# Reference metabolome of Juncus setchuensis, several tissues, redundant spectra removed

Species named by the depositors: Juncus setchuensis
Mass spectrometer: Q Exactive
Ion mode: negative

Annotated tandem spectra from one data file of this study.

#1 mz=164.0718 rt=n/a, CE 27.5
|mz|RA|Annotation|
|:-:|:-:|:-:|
|72.009|42|C2H2NO2-|
|91.056|3|C7H7- from *Cc1ccccc1|
|93.035|1||
|103.055|6|C8H7-|
|119.050|2|C8H7O-|
|121.030|4|C7H5O2-|
|147.045|100|C9H7O2-|
|148.049|4||
|164.072|45|C9H10NO2- (precursor)|
Call: C9H11NO2, seen as [M-H]-. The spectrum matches Phenylalanine, NC(Cc1ccccc1)C(=O)O (MSI level 2).

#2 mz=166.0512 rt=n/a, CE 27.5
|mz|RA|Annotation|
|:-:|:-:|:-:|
|66.035|1||
|80.051|1||
|93.035|1|C6H5O-|
|95.014|1||
|108.022|4|C6H4O2-•|
|108.046|1||
|121.030|13|C7H5O2-|
|122.033|2||
|123.009|1||
|123.045|2|C7H7O2-|
|136.053|11||
|138.056|1||
|151.004|1||
|151.028|23|C7H5NO3-•|
|152.012|6||
|152.030|1||
|166.051|100|C8H8NO3- (precursor)|
Call: Likely formula C8H9NO3 ([M-H]-, ion C8H8NO3-). Likely class: Phenols. Estimated probability 1.00.
Ranked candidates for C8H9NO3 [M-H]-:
- 16% 4-ethyl-2-nitrophenol, CCc1ccc(O)c([N+](=O)[O-])c1
- 84% other

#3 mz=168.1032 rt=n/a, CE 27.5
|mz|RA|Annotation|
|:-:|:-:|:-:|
|55.019|10|C3H3O-|
|57.035|6|C3H5O-|
|71.014|1||
|72.046|100|C3H6NO-|
|73.049|1||
|81.022|2||
|82.030|19|C4H4NO-|
|82.066|2||
|83.014|24|C4H3O2-|
|98.025|1||
|100.040|5|C4H6NO2-|
|111.033|4||
|113.097|3||
|138.093|11|C8H12NO-|
|140.072|1||
|140.108|47|C8H14NO-|
|166.087|1||
|168.103|28|C9H14NO2- (precursor)|
Call: Likely formula C9H15NO2 ([M-H]-, ion C9H14NO2-). Estimated probability 0.98.
Ranked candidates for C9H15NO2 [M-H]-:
- 19% 2-butan-2-yl-5-oxopyrrolidine-3-carbaldehyde, CCC(C)C1NC(=O)CC1C=O
- 6% 4-hydroxy-3-methylidene-5-(2-methylpropyl)pyrrolidin-2-one, C=C1C(=O)NC(CC(C)C)C1O
- 75% other

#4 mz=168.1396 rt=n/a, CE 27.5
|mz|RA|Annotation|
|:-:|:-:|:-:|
|58.030|100|C2H4NO-|
|70.091|1||
|82.954|2||
|125.025|5||
|168.139|8|C10H18NO- (precursor)|
Call: Likely formula C10H19NO ([M-H]-, ion C10H18NO-). Estimated probability 0.97.

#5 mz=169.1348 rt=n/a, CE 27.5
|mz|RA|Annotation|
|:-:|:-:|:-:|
|58.030|13|C2H4NO-|
|72.046|7|C3H6NO-|
|82.030|24|C4H4NO-|
|83.014|7||
|84.046|88|C4H6NO-|
|97.012|4||
|97.030|16||
|101.072|67|C4H9N2O-|
|121.030|4||
|125.025|33||
|125.061|10||
|126.093|12|C7H12NO-|
|139.004|5||
|141.112|4||
|151.004|13||
|152.072|4||
|153.991|4||
|169.135|100|C9H17N2O- (precursor)|
Call: Likely formula C9H18N2O ([M-H]-, ion C9H17N2O-). Estimated probability 0.96.

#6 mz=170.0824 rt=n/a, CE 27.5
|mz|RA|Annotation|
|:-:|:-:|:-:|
|55.019|24|C3H3O-|
|57.035|4||
|71.014|1||
|78.959|3||
|81.035|1||
|82.030|39|C4H4NO-|
|84.046|2||
|96.960|1||
|98.025|2||
|99.009|15|C4H3O3-|
|99.082|5|C6H11O-|
|109.030|4|C6H5O2-|
|124.077|3||
|126.093|100|C7H12NO-|
|127.040|4||
|127.096|2||
|152.072|45|C8H10NO2-|
|170.082|25|C8H12NO3- (precursor)|
Call: Ion formula C8H12NO3-; adduct and structure open. Estimated probability 1.00.

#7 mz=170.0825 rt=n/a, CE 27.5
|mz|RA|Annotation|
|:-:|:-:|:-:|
|55.019|26|C3H3O-|
|57.035|4||
|82.030|43|C4H4NO-|
|96.046|1||
|97.066|2||
|99.009|16|C4H3O3-|
|99.082|4||
|124.077|4||
|126.028|1||
|126.056|1||
|126.093|100|C7H12NO-|
|127.096|3||
|132.868|4||
|134.866|11||
|140.035|2||
|140.072|2||
|152.072|41|C8H10NO2-|
|170.082|25|C8H12NO3- (precursor)|
Call: Ion formula C8H12NO3-; adduct and structure open. Estimated probability 1.00.

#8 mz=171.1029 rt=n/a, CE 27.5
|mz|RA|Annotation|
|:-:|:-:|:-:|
|125.098|3|C8H13O-|
|127.113|6|C8H15O-|
|153.092|1|C9H13O2-|
|171.103|100|C9H15O3- (precursor)|
Call: Ion formula C9H15O3-; adduct and structure open. Estimated probability 1.00.

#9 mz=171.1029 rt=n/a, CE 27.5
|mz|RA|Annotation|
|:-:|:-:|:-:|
|55.019|1|C3H3O-|
|69.961|1||
|69.965|1||
|83.051|1|C5H7O-|
|99.082|1|C6H11O-|
|109.066|1|C7H9O-|
|123.081|1|C8H11O-|
|125.097|2|C8H13O-|
|127.077|8|C7H11O2-|
|127.113|7|C8H15O-|
|144.046|2||
|153.092|1|C9H13O2-|
|171.103|100|C9H15O3- (precursor)|
Call: Ion formula C9H15O3-; adduct and structure open. Estimated probability 0.91.

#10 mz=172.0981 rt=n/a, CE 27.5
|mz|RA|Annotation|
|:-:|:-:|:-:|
|58.030|1||
|67.019|4||
|71.014|2||
|93.035|13|C6H5O-|
|111.009|2||
|111.046|2||
|116.051|2||
|128.108|2||
|130.087|100|C6H12NO2-|
|131.091|2||
|144.046|8||
|172.097|13|C8H14NO3- (precursor)|
Call: Likely formula C8H15NO3 ([M-H]-, ion C8H14NO3-). Estimated probability 1.00.
Ranked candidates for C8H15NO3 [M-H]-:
- 6% N-acetyl-l-leucine, CC(=O)NC(CC(C)C)C(=O)O
- 6% N-acetyl-d-norleucine, CCCCC(NC(C)=O)C(=O)O
- 5% N-Acetyl-allo-isoleucine, CCC(C)C(NC(C)=O)C(=O)O
- 83% other

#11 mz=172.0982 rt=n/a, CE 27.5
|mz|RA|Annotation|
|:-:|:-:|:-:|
|58.030|2||
|67.019|3||
|71.014|1||
|93.035|9|C6H5O-|
|111.045|2||
|116.051|2||
|128.108|4||
|130.088|100|C6H12NO2-|
|131.091|2||
|144.046|6||
|172.098|14|C8H14NO3- (precursor)|
Call: Likely formula C8H15NO3 ([M-H]-, ion C8H14NO3-). Likely class: Carboxylic acids and derivatives. Estimated probability 0.99.
Ranked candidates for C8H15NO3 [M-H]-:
- 6% N-acetyl-l-leucine, CC(=O)NC(CC(C)C)C(=O)O
- 6% N-acetyl-d-norleucine, CCCCC(NC(C)=O)C(=O)O
- 5% N-Acetyl-allo-isoleucine, CCC(C)C(NC(C)=O)C(=O)O
- 83% other

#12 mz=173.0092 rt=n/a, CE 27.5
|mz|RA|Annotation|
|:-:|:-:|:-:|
|59.014|7|C2H3O2-|
|67.019|14|C4H3O-|
|71.014|74|C3H3O2-|
|73.030|16|C3H5O2-|
|83.014|8|C4H3O2-|
|85.030|21|C4H5O2-|
|93.035|39||
|99.009|27|C4H3O3-|
|99.045|7||
|100.077|7||
|111.009|100|C5H3O3-|
|111.045|52||
|112.988|37|C4HO4-|
|124.988|20||
|128.072|16||
|142.999|51|C5H3O5-|
|155.035|22||
|173.010|9|C6H5O6- (precursor)|
Call: Ion formula C6H5O6-; adduct and structure open. Estimated probability 0.91.
